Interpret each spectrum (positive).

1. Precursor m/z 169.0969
82.0651: 2 <C5H8N+> | 84.0445: 1 <C4H6NO+> |
96.0806: 2 <C6H10N+> | 98.0599: 9 <C5H8NO+> |
109.0759: 1 <C6H9N2+> | 110.0599: 3 <C6H8NO+> |
115.0865: 2 <C5H11N2O+> | 123.0549: 1 <C6H7N2O+> |
123.0914: 7 <C7H11N2+> | 124.0755: 6 <C7H10NO+> |
127.0863: 7 <C6H11N2O+> | 141.0403: 2 |
141.1020: 7 <C7H13N2O+> | 151.0500: 2 |
151.0863: 14 <C8H11N2O+> | 152.0704: 4 <C8H10NO2+> |
152.1067: 3 | 169.0969: 100 <C8H13N2O2+ (precursor)>
Assignment: Ion formula C8H13N2O2+; adduct and structure open. It comes off at 28 s.

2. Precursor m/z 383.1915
86.0601: 16 <C4H8NO+> | 110.0710: 4 <C5H8N3+> |
114.0548: 7 <C5H8NO2+> | 115.0864: 6 <C5H11N2O+> |
116.0705: 46 <C5H10NO2+> | 127.0864: 6 <C6H11N2O+> |
141.1021: 3 <C7H13N2O+> | 142.0499: 9 <C6H8NO3+> |
143.0813: 11 <C6H11N2O2+> | 155.0808: 5 <C7H11N2O2+> |
171.0763: 27 <C7H11N2O3+> | 173.0919: 37 <C7H13N2O3+> |
185.1282: 4 <C9H17N2O2+> | 211.1073: 7 <C10H15N2O3+> |
213.1231: 9 <C10H17N2O3+> | 268.1285: 4 <C12H18N3O4+> |
286.1391: 64 <C12H20N3O5+> | 383.1921: 100 <C17H27N4O6+ (precursor)>
Assignment: C17H27N4O6+; most likely C17H26N4O6 as [M+H]+. No structure assigned. Likely class: Carboxylic acids and derivatives. It comes off at 30 s.
Possible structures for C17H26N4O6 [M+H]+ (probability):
22% O=C(O)C1CCCN1C(=O)CNC(=O)C1CC(O)CN1C(=O)C1CCCN1 (in silico)
78% none of these

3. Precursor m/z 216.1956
76.0758: 17 <C3H10NO+> | 84.0807: 3 <C5H10N+> |
85.0647: 2 <C5H9O+> | 86.0964: 7 <C5H12N+> |
103.0864: 4 | 116.0705: 2 <C5H10NO2+> |
116.1068: 47 <C6H14NO+> | 123.1167: 2 <C9H15+> |
216.1956: 100 <C12H26NO2+ (precursor)>
Assignment: C12H26NO2+; most likely C12H25NO2 as [M+H]+. No structure assigned. It comes off at 31 s.
Possible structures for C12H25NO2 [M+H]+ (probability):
9% 1-(2-hydroxypropyl)-2,2,6,6-tetramethylpiperidin-4-ol, CC(O)CN1C(C)(C)CC(O)CC1(C)C
7% 1-(2-methoxyethyl)-2,2,6,6-tetramethylpiperidin-4-ol, COCCN1C(C)(C)CC(O)CC1(C)C
5% 1-(3-hydroxypropyl)-2,2,6,6-tetramethylpiperidin-4-ol, CC1(C)CC(O)CC(C)(C)N1CCCO (in silico)
79% none of these

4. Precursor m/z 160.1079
86.0600: 6 <C4H8NO+> | 90.9476: 7 |
100.0755: 11 <C5H10NO+> | 101.0595: 100 <C5H9O2+> |
113.9635: 22 | 118.0860: 8 <C5H12NO2+> |
128.0814: 5 <C5H10N3O+> | 131.9740: 13 |
160.1078: 53 <C6H14N3O2+ (precursor)>
Assignment: C6H14N3O2+; most likely C6H13N3O2 as [M+H]+. No structure assigned. Likely class: Carboxylic acids and derivatives. It comes off at 31 s.
Possible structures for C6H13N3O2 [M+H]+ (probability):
38% Guanidinobutyric acid methyl ester, COC(=O)CCCNC(=N)N
7% delta-guanidinovaleric acid, N=C(N)NCCCCC(=O)O
55% none of these

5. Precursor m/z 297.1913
129.1020: 100 <C6H13N2O+> | 141.1020: 20 <C7H13N2O+> |
169.0969: 13 <C8H13N2O2+> | 200.1390: 14 <C9H18N3O2+> |
210.1234: 11 <C10H16N3O2+> | 226.1184: 5 <C10H16N3O3+> |
297.1913: 17 <C14H25N4O3+ (precursor)>
Assignment: Tentative composition C14H25N4O3+. Likely class: Carboxylic acids and derivatives. It comes off at 32 s.
Possible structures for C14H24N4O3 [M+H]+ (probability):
9% CC1NC(=O)C(CCCCN)NC(=O)C2CCCN2C1=O
5% CC1NC(=O)C2CCCN2C(=O)C(CCCN)N(C)C1=O (in silico)
4% CC1NC(=O)C2CCCN2C(=O)C(CCCCN)NC1=O (in silico)
82% none of these

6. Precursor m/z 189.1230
86.0964: 100 <C5H12N+> | 132.1017: 68 <C6H14NO2+> |
143.1177: 54 <C7H15N2O+>
Assignment: C8H17N2O3+; most likely C8H16N2O3 as [M+H]+. No structure assigned. Likely class: Carboxylic acids and derivatives. It comes off at 34 s.
Possible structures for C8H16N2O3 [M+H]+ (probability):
16% Gly-Ile, CCC(C)C(NC(=O)CN)C(=O)O
12% Gly-Leu, CC(C)CC(NC(=O)CN)C(=O)O
72% none of these

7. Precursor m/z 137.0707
81.0447: 1 <C4H5N2+> | 81.0699: 1 <C6H9+> |
91.0541: 1 | 92.0493: 1 <C6H6N+> |
92.0573: 2 | 94.0651: 1 <C6H8N+> |
95.0603: 1 <C5H7N2+> | 96.0443: 1 <C5H6NO+> |
109.0645: 1 | 109.0758: 3 <C6H9N2+> |
110.0597: 2 <C6H8NO+> | 119.0603: 2 <C7H7N2+> |
120.0440: 1 <C7H6NO+> | 120.0804: 3 |
127.0500: 1 | 137.0707: 100 <C7H9N2O+ (precursor)>
Assignment: Ion formula C7H9N2O+; adduct and structure open. It comes off at 34 s.

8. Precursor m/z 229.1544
84.0809: 5 <C5H10N+> | 86.0600: 3 <C4H8NO+> |
86.0963: 11 <C5H12N+> | 98.0599: 3 <C5H8NO+> |
100.0755: 4 <C5H10NO+> | 112.0755: 19 <C6H10NO+> |
114.0546: 4 <C5H8NO2+> | 115.0865: 4 <C5H11N2O+> |
116.0704: 34 <C5H10NO2+> | 129.1021: 7 <C6H13N2O+> |
130.1058: 5 | 140.0705: 9 <C7H10NO2+> |
151.0387: 8 | 183.1141: 3 |
183.1489: 10 <C10H19N2O+> | 211.1073: 5 |
212.0912: 3 | 229.1544: 100 <C11H21N2O3+ (precursor)>
Assignment: C11H21N2O3+; most likely C11H20N2O3 as [M+H]+. No structure assigned. Likely class: Carboxylic acids and derivatives. It comes off at 35 s.

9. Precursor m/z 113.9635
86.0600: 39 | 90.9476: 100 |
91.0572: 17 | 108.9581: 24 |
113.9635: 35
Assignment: Unknown. It comes off at 39 s.

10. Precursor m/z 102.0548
79.0180: 35 | 84.0444: 62 <C4H6NO+> |
84.0808: 13 | 85.0284: 18 <C4H5O2+> |
85.0648: 6 | 88.0231: 15 |
97.0074: 3 | 102.0549: 100 <C4H8NO2+ (precursor)>
Assignment: C4H8NO2+; most likely C4H7NO2 as [M+H]+. No structure assigned. It comes off at 41 s.
Possible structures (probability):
19% .gamma.-Amino-.beta.-hydroxybutyric acid, NCC(O)CC(=O)O as [M+H-H2O]+
4% 4-aminobut-2-enoic acid, NCC=CC(=O)O as [M+H]+
3% 3-iminobutanoic acid, CC(=N)CC(=O)O as [M+H]+
74% none of these

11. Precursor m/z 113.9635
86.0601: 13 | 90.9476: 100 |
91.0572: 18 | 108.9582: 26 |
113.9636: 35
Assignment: Unassigned. It comes off at 45 s.

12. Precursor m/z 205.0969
118.0649: 9 <C8H8N+> | 132.0806: 4 <C9H10N+> |
144.0806: 13 <C10H10N+> | 146.0598: 75 <C9H8NO+> |
159.0915: 8 <C10H11N2+> | 170.0598: 4 <C11H8NO+> |
188.0703: 100 <C11H10NO2+>
Assignment: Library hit: Tryptophan; C11H12N2O2; [M+H]+; NC(Cc1c[nH]c2ccccc12)C(=O)O. The spectrum does not separate it from O=C(O)CNCc1c[nH]c2ccccc12. (Organoheterocyclic compounds / Indoles and derivatives). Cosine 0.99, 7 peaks. It comes off at 47 s.

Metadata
Organism: Homo sapiens
Acquired on: Q Exactive
Material: tooth powder
Method: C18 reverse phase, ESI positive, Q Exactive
Extract: methanol-water (1:1)
Clinical group: no disease reported
Data set: phase2 1000 teeth
